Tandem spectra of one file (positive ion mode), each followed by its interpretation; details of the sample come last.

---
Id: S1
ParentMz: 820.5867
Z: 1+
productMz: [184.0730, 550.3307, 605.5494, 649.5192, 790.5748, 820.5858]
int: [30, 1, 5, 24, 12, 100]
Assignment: The ion is C47H83NO8P+. Class: Glycerophospholipids. RT = 6.4 min.
Peak assignments: 820.5858 C47H83NO8P+ (precursor); 790.5748 C46H81NO7P+ loss of CH2O; 605.5494 C39H73O4+; 184.0730 C5H15NO4P+

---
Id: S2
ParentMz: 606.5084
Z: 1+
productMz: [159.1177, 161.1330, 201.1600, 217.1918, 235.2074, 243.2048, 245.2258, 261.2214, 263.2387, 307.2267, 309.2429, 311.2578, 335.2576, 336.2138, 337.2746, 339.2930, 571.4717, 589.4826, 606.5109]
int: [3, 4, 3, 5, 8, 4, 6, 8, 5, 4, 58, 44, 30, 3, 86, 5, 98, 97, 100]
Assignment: Lipid: DG 34:4 (C37H64O5, [M+NH4]+). RT = 6.7 min.
Peak assignments: 606.5109 C37H68NO5+ (precursor); 589.4826 C37H65O5+ loss of NH3; 571.4717 C37H63O4+ loss of H2O + NH3; 337.2746 C21H37O3+; 335.2576 C21H35O3+; 311.2578 C19H35O3+; 309.2429 C19H33O3+; 307.2267 C19H31O3+; 261.2214 C18H29O+; 245.2258 C18H29+

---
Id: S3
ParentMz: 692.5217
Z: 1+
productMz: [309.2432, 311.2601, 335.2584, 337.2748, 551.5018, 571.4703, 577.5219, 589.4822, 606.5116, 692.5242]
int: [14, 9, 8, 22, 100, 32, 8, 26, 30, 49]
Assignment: [M+H]+ of PE 32:0, C37H74NO8P (rule-based lipid annotation). RT = 6.7 min.
Peak assignments: 692.5242 C37H75NO8P+ (precursor); 606.5116 C37H68NO5+ loss of H7O3P; 589.4822 C37H65O5+; 551.5018 C35H67O4+; 337.2748 C21H37O3+; 335.2584 C21H35O3+; 309.2432 C19H33O3+

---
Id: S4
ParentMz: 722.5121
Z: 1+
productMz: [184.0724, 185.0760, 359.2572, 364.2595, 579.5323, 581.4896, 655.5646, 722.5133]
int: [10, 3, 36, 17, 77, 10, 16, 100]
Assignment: The ion is C41H73NO7P+. Class: Glycerophospholipids. RT = 6.3 min.
Peak assignments: 722.5133 C41H73NO7P+ (precursor); 579.5323 C37H71O4+; 364.2595 C18H39NO4P+; 359.2572 C23H35O3+; 184.0724 C5H15NO4P+

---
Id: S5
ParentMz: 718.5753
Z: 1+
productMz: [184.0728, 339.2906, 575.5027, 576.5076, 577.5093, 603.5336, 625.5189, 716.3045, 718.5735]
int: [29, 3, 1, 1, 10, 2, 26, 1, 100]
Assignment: Level 3: PC O-32:1 | C40H80NO7P | [M+H]+. RT = 6.5 min.
Peak assignments: 718.5735 C40H81NO7P+ (precursor); 625.5189 C34H74O7P+ loss of C6H7N; 603.5336 C39H71O4+; 339.2906 C21H39O3+; 184.0728 C5H15NO4P+

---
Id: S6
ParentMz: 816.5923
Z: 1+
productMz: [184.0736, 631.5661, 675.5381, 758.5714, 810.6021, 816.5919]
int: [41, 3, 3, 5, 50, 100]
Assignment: Lipid: PC O-40:8 (C48H82NO7P, [M+H]+). RT = 6.6 min.
Peak assignments: 816.5919 C48H83NO7P+ (precursor); 675.5381 C45H71O4+; 631.5661 C41H75O4+; 184.0736 C5H15NO4P+

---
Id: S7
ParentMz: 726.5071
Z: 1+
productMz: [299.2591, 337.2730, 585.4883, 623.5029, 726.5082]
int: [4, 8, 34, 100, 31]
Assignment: Level 3: PE 35:4 | C40H72NO8P | [M+H]+. RT = 6.0 min.
Peak assignments: 726.5082 C40H73NO8P+ (precursor); 585.4883 C38H65O4+; 337.2730 C21H37O3+; 299.2591 C18H35O3+

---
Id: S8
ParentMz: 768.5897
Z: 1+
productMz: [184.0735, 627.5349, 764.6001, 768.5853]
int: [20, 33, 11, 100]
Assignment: [M+H]+ of PC O-36:4, C44H82NO7P (rule-based lipid annotation). RT = 6.7 min.
Peak assignments: 768.5853 C44H83NO7P+ (precursor); 627.5349 C41H71O4+; 184.0735 C5H15NO4P+

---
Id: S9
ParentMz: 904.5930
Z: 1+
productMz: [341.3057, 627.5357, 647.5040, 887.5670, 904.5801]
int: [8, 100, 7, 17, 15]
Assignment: Fragments are those of a phosphatidylinositol. Mass fits PI 38:4, C47H83O13P, as [M+NH4]+. RT = 5.9 min.
Peak assignments: 887.5670 C47H84O13P+ loss of NH3; 627.5357 C41H71O4+; 341.3057 C21H41O3+

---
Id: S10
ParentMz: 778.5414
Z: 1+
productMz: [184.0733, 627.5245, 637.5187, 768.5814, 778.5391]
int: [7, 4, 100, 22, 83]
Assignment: The ion is C44H77NO8P+. Class: Glycerophospholipids. RT = 6.5 min.
Peak assignments: 778.5391 C44H77NO8P+ (precursor); 637.5187 C42H69O4+; 184.0733 C5H15NO4P+

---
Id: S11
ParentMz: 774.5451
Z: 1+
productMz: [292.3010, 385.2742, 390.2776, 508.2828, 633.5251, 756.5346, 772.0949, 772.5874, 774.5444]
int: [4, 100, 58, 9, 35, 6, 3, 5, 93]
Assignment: C45H77NO7P+; most likely C45H76NO7P as [M+H]+. No structure assigned. Class: Glycerophospholipids. RT = 6.6 min.
Peak assignments: 774.5444 C45H77NO7P+ (precursor); 756.5346 C45H75NO6P+ loss of H2O; 633.5251 C43H69O3+; 508.2828 C27H43NO6P+; 385.2742 C25H37O3+; 292.3010 C20H38N+

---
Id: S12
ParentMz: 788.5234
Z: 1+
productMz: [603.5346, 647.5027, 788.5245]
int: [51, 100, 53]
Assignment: Fragments are those of a phosphatidylethanolamine. Mass fits PE 40:8, C45H74NO8P, as [M+H]+. RT = 5.9 min.
Peak assignments: 788.5245 C45H75NO8P+ (precursor); 647.5027 C43H67O4+; 603.5346 C39H71O4+

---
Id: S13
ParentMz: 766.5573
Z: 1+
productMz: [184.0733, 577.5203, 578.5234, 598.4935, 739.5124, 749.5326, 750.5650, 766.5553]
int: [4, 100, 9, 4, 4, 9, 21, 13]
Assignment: The ion is C40H81NO10P+. Class: Glycerophospholipids. RT = 5.8 min.
Peak assignments: 766.5553 C40H81NO10P+ (precursor); 749.5326 C40H78O10P+ loss of NH3; 598.4935 C35H69NO4P+; 577.5203 C37H69O4+; 184.0733 C5H15NO4P+

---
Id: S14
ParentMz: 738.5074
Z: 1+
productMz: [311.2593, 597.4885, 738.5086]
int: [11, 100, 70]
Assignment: Level 3: PE 36:5 | C41H72NO8P | [M+H]+. RT = 5.8 min.
Peak assignments: 738.5086 C41H73NO8P+ (precursor); 597.4885 C39H65O4+; 311.2593 C19H35O3+

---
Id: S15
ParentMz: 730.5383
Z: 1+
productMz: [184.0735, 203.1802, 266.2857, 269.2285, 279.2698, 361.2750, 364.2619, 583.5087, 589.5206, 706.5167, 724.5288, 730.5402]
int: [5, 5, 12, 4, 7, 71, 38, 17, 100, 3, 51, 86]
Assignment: The ion is C40H77NO8P+. Class: Glycerophospholipids. RT = 6.6 min.
Peak assignments: 730.5402 C40H77NO8P+ (precursor); 589.5206 C38H69O4+; 583.5087 C39H67O3+; 361.2750 C23H37O3+; 279.2698 C19H35O+; 266.2857 C18H36N+; 203.1802 C15H23+; 184.0735 C5H15NO4P+

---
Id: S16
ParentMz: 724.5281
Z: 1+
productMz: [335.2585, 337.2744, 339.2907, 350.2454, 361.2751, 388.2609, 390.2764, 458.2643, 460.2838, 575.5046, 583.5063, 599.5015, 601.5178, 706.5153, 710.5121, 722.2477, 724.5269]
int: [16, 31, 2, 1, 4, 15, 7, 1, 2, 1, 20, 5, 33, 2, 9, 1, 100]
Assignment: C41H75NO7P+; most likely C41H74NO7P as [M+H]+. No structure assigned. Class: Glycerophospholipids. RT = 6.4 min.
Peak assignments: 724.5269 C41H75NO7P+ (precursor); 710.5121 C40H73NO7P+ loss of CH2; 706.5153 C41H73NO6P+ loss of H2O; 601.5178 C39H69O4+; 599.5015 C39H67O4+; 583.5063 C39H67O3+; 460.2838 C23H43NO6P+; 390.2764 C20H41NO4P+; 388.2609 C20H39NO4P+; 361.2751 C23H37O3+; 350.2454 C17H37NO4P+; 339.2907 C21H39O3+; 337.2744 C21H37O3+; 335.2585 C21H35O3+

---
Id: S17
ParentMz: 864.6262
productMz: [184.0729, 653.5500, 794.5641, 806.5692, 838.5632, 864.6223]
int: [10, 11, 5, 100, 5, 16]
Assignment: Not annotated. RT = 6.1 min

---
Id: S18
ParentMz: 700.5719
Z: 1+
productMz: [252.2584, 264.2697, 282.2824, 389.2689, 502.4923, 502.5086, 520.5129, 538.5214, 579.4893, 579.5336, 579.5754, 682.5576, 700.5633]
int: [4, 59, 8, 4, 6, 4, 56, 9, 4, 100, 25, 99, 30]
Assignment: Level 3: HexCer 18:1;O2/16:0 | C40H77NO8 | [M+H]+. RT = 6.2 min.
Peak assignments: 579.5336 C37H71O4+; 538.5214 C34H68NO3+; 264.2697 C18H34N+

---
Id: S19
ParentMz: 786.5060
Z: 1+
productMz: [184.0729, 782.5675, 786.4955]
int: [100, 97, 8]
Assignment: The ion is C43H74NNaO8P+. Class: Glycerophospholipids. This ion alone may not settle the call. RT = 6.1 min

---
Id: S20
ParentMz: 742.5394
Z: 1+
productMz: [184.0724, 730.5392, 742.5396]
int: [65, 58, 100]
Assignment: The ion is best explained as C41H77NO8P+. RT = 5.7 min.
Peak assignments: 742.5396 C41H77NO8P+ (precursor); 184.0724 C5H15NO4P+

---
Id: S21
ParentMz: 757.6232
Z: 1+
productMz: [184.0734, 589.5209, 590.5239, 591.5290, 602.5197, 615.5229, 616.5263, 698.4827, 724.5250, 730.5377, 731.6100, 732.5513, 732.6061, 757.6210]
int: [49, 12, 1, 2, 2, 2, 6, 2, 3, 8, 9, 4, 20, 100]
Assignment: Fragments are those of a sphingomyelin. Mass fits SM 38:2;O2, C43H85N2O6P, as [M+H]+. RT = 6.6 min.
Peak assignments: 757.6210 C43H86N2O6P+ (precursor); 731.6100 C41H84N2O6P+ loss of C2H2; 184.0734 C5H15NO4P+

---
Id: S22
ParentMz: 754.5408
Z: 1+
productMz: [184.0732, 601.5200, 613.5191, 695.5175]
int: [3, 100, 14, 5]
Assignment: The ion is C42H77NO8P+. Class: Glycerophospholipids. RT = 6.5 min.
Peak assignments: 613.5191 C40H69O4+; 601.5200 C39H69O4+

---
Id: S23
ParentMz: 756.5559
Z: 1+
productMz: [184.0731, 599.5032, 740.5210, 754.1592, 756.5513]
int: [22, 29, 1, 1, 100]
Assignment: Lipid: PC 34:3 (C42H78NO8P, [M+H]+). RT = 6.0 min.
Peak assignments: 756.5513 C42H79NO8P+ (precursor); 740.5210 C41H75NO8P+ loss of CH4; 599.5032 C39H67O4+; 184.0731 C5H15NO4P+

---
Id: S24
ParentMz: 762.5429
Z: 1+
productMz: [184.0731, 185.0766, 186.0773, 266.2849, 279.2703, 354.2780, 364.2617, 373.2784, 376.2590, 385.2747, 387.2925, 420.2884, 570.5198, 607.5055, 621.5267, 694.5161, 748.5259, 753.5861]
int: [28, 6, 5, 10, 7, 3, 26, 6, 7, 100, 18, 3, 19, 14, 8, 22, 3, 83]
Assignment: The ion is C44H77NO7P+. RT = 6.5 min.
Peak assignments: 694.5161 C40H73NO6P+ loss of C4H4O; 621.5267 C42H69O3+; 387.2925 C28H37N+•; 385.2747 C25H37O3+; 376.2590 C19H39NO4P+; 266.2849 C18H36N+; 184.0731 C5H15NO4P+

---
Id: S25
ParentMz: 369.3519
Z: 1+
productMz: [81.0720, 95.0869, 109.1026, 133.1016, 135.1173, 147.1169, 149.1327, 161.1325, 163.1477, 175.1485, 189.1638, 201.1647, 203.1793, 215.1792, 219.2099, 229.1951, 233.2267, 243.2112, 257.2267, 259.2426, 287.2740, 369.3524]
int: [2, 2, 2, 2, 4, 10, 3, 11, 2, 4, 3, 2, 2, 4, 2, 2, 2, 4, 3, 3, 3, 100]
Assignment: The ion is C27H45+. Class: Steroids and steroid derivatives. RT = 5.9 min.
Peak assignments: 369.3524 C27H45+ (precursor); 287.2740 C21H35+ loss of C6H10; 259.2426 C19H31+; 257.2267 C19H29+; 243.2112 C18H27+; 233.2267 C17H29+; 229.1951 C17H25+; 219.2099 C16H27+; 215.1792 C16H23+; 203.1793 C15H23+; 201.1647 C15H21+; 189.1638 C14H21+; 175.1485 C13H19+; 163.1477 C12H19+; 161.1325 C12H17+; 149.1327 C11H17+; 147.1169 C11H15+; 135.1173 C10H15+; 133.1016 C10H13+

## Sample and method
Sample origin: Rattus norvegicus
Study design: Rats received bilateral rotator cuff tears of the supraspinatus muscle. Muscle lipidomes were profiled at 0, 10, 30 and 60 days after surgery to follow changes over time.
Preparation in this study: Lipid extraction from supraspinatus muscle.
Time: 30 days after surgery
Setting: left shoulder
Health: rotator cuff tear
Material: supraspinatus muscle
Data set: Metabolomics Workbench ST000666 - GNPS - Rat Rotator Cuff Lipidomics
Keywords: Metabolomics Workbench, ST000666, MS analysis
